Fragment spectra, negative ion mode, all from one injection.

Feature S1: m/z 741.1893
59.014 <999> [C2H3O2-] 72.993 <18> 87.009 <374> [C3H3O3-] 103.004 <527> [C3H3O4-] 121.030 <664> [C7H5O2-] 130.999 <493> [C4H3O5-] 135.046 <13> 253.036 <822> [C11H9O7-] 254.039 <27> 642.033 <11>
Call: Best ion formula, uncertain: C32H37O20-. Collision energy 27.5.

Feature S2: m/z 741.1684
133.030 <29> 151.004 <42> 161.025 <64> [C9H5O3-] 229.051 <41> [C13H9O4-] 257.046 <33> 285.041 <999> [C15H9O6-] 286.044 <56> 323.077 <33> 417.084 <48> [C20H17O10-] 609.126 <212> [C30H25O14-]
Call: Likely formula C35H34O18 ([M-H]-, ion C35H33O18-). Collision energy 27.5.

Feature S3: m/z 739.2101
63.024 <14> 107.014 <14> 117.035 <34> 159.045 <13> 268.038 <77> 269.046 <999> [C15H9O5-] 270.049 <35> 285.040 <13> 431.099 <19> 739.209 <294> [C33H39O19- (precursor)]
Call: Likely formula C33H40O19 ([M-H]-, ion C33H39O19-). Collision energy 27.5.

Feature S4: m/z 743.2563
59.014 <505> [C2H3O2-] 108.022 <334> [C6H4O2-•] 123.045 <368> [C7H7O2-] 162.032 <393> [C9H6O3-•] 177.056 <470> [C10H9O3-] 178.027 <429> [C9H6O4-•] 193.051 <999> [C10H9O4-] 369.135 <279> [C21H21O6-] 563.192 <534> [C31H31O10-] 743.257 <619> [C37H43O16- (precursor)]
Call: Composition C37H43O16-; not identified further. Collision energy 27.5.

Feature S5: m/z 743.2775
59.014 <81> [C2H3O2-] 61.988 <230> 160.053 <215> [C10H8O2-•] 161.061 <59> [C10H9O2-] 175.077 <195> [C11H11O2-] 178.064 <111> [C10H10O3-•] 329.139 <999> [C19H21O5-] 330.141 <62> 359.150 <399> [C20H23O6-] 521.206 <116> [C26H33O11-]
Call: Composition C34H47O18-; not identified further. Collision energy 27.5.

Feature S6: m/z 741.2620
137.025 <63> 151.004 <107> 152.048 <19> 166.027 <383> [C8H6O4-•] 181.051 <551> [C9H9O4-] 285.039 <21> 387.109 <88> [C20H19O8-] 402.133 <65> 417.156 <999> [C22H25O8-] 418.159 <40>
Call: C34H46O18, [M-H]-: Eleutheroside E or an isomer (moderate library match). COc1cc(C2OCC3C(c4cc(OC)c(OC5OC(CO)C(O)C(O)C5O)c(OC)c4)OCC23)cc(OC)c1OC1OC(CO)C(O)C(O)C1O. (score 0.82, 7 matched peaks). Collision energy 27.5.

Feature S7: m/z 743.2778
59.014 <208> [C2H3O2-] 71.014 <88> [C3H3O2-] 181.051 <75> [C9H9O4-] 329.139 <99> [C19H21O5-] 341.139 <102> [C20H21O5-] 476.169 <99> 491.193 <999> [C25H31O10-] 492.199 <86> 503.193 <771> [C26H31O10-] 521.205 <519> [C26H33O11-]
Call: Likely formula C32H44O16 ([M+CH3COO]-, ion C34H47O18-). Likely class: 2-arylbenzofuran flavonoids. Collision energy 27.5.

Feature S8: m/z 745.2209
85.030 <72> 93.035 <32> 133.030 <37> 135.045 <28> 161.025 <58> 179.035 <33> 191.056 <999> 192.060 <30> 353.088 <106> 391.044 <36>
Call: No confident match or formula. Collision energy 27.5.

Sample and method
Organism listed for the study: Clematis chinensis
Mass spectrometer: Q Exactive
Project: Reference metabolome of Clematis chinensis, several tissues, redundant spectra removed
